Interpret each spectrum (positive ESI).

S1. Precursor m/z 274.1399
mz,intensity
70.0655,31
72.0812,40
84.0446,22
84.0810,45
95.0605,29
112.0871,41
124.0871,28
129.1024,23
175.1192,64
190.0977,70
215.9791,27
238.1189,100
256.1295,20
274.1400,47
Likely formula C11H19N3O5 ([M+H]+, ion C11H20N3O5+). Confidence 0.93. Retention time: 14 s.
Fragment ions: m/z 274.1400 precursor; m/z 256.1295 C11H18N3O4+ (H2O lost); m/z 238.1189 C11H16N3O3+ (2 H2O lost); m/z 190.0977 C10H12N3O+ (CH8O4 lost); m/z 129.1024 C6H13N2O+; m/z 124.0871 C6H10N3+; m/z 112.0871 C5H10N3+; m/z 95.0605 C5H7N2+; m/z 84.0810 C5H10N+; m/z 84.0446 C4H6NO+; m/z 72.0812 C4H10N+; m/z 70.0655 C4H8N+

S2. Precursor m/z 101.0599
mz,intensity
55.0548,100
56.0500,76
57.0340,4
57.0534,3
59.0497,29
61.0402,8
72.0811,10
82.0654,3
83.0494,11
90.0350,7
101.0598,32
Likely formula C5H8O2 ([M+H]+, ion C5H9O2+). Confidence 0.98. Retention time: 16 s.
Chance of each structure for C5H8O2 [M+H]+: 5-valerolactone, O=C1CCCCO1, p=0.49; 4-pentenoic acid, C=CCCC(=O)O, p=0.05; Gamma-Valerolactone, CC1CCC(=O)O1, p=0.05; Glutaraldehyde, O=CCCCC=O, p=0.03; not listed, p=0.38
Fragment ions: m/z 101.0598 precursor; m/z 83.0494 C5H7O+ (H2O lost); m/z 59.0497 C3H7O+ (C2H2O lost); m/z 55.0548 C4H7+ (CH2O2 lost)

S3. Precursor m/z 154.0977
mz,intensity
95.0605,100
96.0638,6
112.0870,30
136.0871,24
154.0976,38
Ion formula C7H12N3O+; adduct and structure open. Confidence 1.00. Retention time: 16 s.
Fragment ions: m/z 154.0976 precursor; m/z 136.0871 C7H10N3+ (H2O lost); m/z 112.0870 C5H10N3+ (C2H2O lost); m/z 95.0605 C5H7N2+ (C2H5NO lost)

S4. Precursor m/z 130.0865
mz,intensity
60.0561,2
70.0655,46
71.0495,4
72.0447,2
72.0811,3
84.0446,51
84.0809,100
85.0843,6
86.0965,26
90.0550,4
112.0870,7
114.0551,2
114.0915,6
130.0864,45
Ion formula C6H12NO2+; adduct and structure open. Confidence 1.00. Retention time: 19 s.
Fragment ions: m/z 130.0864 precursor; m/z 86.0965 C5H12N+ (CO2 lost); m/z 84.0809 C5H10N+ (CH2O2 lost); m/z 84.0446 C4H6NO+ (C2H6O lost); m/z 70.0655 C4H8N+ (C2H4O2 lost)

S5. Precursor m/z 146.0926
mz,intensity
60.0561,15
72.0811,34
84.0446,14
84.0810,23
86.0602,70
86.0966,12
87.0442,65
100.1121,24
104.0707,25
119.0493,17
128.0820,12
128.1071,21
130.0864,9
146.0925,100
Likely formula C5H11N3O2 ([M+H]+, ion C5H12N3O2+). Confidence 0.95. Retention time: 20 s.
Chance of each structure for C5H11N3O2 [M+H]+: 4-guanidinobutanoic acid, NC(N)=NCCCC(=O)O, p=0.42; 4-(hydrazinylmethylideneamino)butanoic acid, NN=CNCCCC(=O)O, p=0.09; not listed, p=0.49
Fragment ions: m/z 146.0925 precursor; m/z 128.0820 C5H10N3O+ (H2O lost); m/z 104.0707 C4H10NO2+ (CH2N2 lost); m/z 87.0442 C4H7O2+ (CH5N3 lost); m/z 86.0602 C4H8NO+ (CH4N2O lost); m/z 84.0446 C4H6NO+ (CH6N2O lost); m/z 72.0811 C4H10N+ (CH2N2O2 lost)

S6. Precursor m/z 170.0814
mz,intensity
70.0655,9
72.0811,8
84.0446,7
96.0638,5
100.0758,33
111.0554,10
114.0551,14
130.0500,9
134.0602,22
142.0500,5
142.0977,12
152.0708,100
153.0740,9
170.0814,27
Ion formula C8H12NO3+; adduct and structure open. Confidence 1.00. Retention time: 20 s.
Fragment ions: m/z 170.0814 precursor; m/z 152.0708 C8H10NO2+ (H2O lost); m/z 142.0500 C6H8NO3+ (C2H4 lost); m/z 134.0602 C8H8NO+ (2 H2O lost); m/z 130.0500 C5H8NO3+ (C3H4 lost); m/z 114.0551 C5H8NO2+ (C3H4O lost); m/z 100.0758 C5H10NO+ (C3H2O2 lost); m/z 84.0446 C4H6NO+ (C4H6O2 lost); m/z 72.0811 C4H10N+ (C4H2O3 lost); m/z 70.0655 C4H8N+

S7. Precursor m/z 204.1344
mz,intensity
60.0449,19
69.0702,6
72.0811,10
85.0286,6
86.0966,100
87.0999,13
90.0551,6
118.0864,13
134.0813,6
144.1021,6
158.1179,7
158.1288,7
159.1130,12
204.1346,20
Likely formula C8H17N3O3 ([M+H]+, ion C8H18N3O3+). Confidence 0.90. Retention time: 21 s.
Fragment ions: m/z 204.1346 precursor; m/z 159.1130 C7H15N2O2+ (CH3NO lost); m/z 158.1288 C7H16N3O+ (CH2O2 lost); m/z 144.1021 C7H14NO2+ (CH4N2O lost); m/z 134.0813 C5H12NO3+ (C3H6N2 lost); m/z 118.0864 C5H12NO2+ (C3H6N2O lost); m/z 90.0551 C3H8NO2+; m/z 86.0966 C5H12N+; m/z 85.0286 C4H5O2+; m/z 72.0811 C4H10N+; m/z 69.0702 C5H9+; m/z 60.0449 C2H6NO+

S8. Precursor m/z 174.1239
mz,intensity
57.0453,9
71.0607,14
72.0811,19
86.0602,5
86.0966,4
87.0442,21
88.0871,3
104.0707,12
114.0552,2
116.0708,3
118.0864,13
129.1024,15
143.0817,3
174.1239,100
Likely formula C7H15N3O2 ([M+H]+, ion C7H16N3O2+). Likely class: Carboxylic acids and derivatives. Confidence 0.81. Retention time: 21 s.
Chance of each structure for C7H15N3O2 [M+H]+: CN=C(N)NC(C(=O)O)C(C)C (in silico), p=0.05; CN=C(NC)NCCCC(=O)O (in silico), p=0.04; NIO, CC(=N)NCCCC(N)C(=O)O, p=0.04; not listed, p=0.87
Fragment ions: m/z 174.1239 precursor; m/z 143.0817 C6H11N2O2+ (CH5N lost); m/z 129.1024 C6H13N2O+ (CH3NO lost); m/z 118.0864 C5H12NO2+ (C2H4N2 lost); m/z 116.0708 C5H10NO2+ (C2H6N2 lost); m/z 114.0552 C5H8NO2+ (C2H8N2 lost); m/z 104.0707 C4H10NO2+ (C3H6N2 lost); m/z 88.0871 C3H10N3+ (C4H6O2 lost); m/z 87.0442 C4H7O2+ (C3H9N3 lost); m/z 86.0966 C5H12N+ (C2H4N2O2 lost); m/z 86.0602 C4H8NO+ (C3H8N2O lost); m/z 72.0811 C4H10N+; m/z 71.0607 C3H7N2+; m/z 57.0453 C2H5N2+

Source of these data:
Sample origin: Mus musculus
Mass spectrometer: Q Exactive
Preparation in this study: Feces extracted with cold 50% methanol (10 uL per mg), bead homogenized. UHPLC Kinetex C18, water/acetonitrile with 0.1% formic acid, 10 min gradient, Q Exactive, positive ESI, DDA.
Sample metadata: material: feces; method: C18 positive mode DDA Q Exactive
Title: Maternal Infant Mouse Antibiotics
